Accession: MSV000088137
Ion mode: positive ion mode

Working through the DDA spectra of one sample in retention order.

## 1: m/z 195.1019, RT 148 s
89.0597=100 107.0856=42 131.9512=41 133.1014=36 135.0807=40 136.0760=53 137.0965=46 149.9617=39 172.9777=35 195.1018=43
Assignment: Ion C11H15O3+, likely [M+H]+ of C11H14O3; structure open. Estimated probability 0.94.
Peak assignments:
  107.0856: C8H11+ loss of C3H4O3
  133.1014: C10H13+ loss of CH2O3
  135.0807: C9H11O+ loss of C2H4O2
  137.0965: C9H13O+ loss of C2H2O2
  195.1018: C11H15O3+ precursor

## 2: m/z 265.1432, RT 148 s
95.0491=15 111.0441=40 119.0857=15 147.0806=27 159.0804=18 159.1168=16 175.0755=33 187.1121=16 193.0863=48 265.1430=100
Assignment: Ion formula C15H21O4+; adduct and structure open. Estimated probability 1.00.
Peak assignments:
  95.0491: C6H7O+ loss of C9H14O3
  111.0441: C6H7O2+ loss of C9H14O2
  119.0857: C9H11+ loss of C6H10O4
  147.0806: C10H11O+ loss of C5H10O3
  159.0804: C11H11O+ loss of C4H10O3
  159.1168: C12H15+ loss of C3H6O4
  175.0755: C11H11O2+ loss of C4H10O2
  187.1121: C13H15O+ loss of C2H6O3
  193.0863: C11H13O3+ loss of C4H8O
  265.1430: C15H21O4+ precursor

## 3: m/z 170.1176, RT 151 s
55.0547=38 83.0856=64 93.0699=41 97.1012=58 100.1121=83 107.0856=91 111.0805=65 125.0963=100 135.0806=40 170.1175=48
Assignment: Ion formula C9H16NO2+; adduct and structure open. Estimated probability 1.00.
Peak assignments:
  55.0547: C4H7+ loss of C5H9NO2
  83.0856: C6H11+ loss of C3H5NO2
  93.0699: C7H9+ loss of C2H7NO2
  97.1012: C7H13+ loss of C2H3NO2
  100.1121: C6H14N+ loss of C3H2O2
  107.0856: C8H11+ loss of CH5NO2
  111.0805: C7H11O+ loss of C2H5NO
  125.0963: C8H13O+ loss of CH3NO
  135.0806: C9H11O+ loss of H2O + NH3
  170.1175: C9H16NO2+ precursor
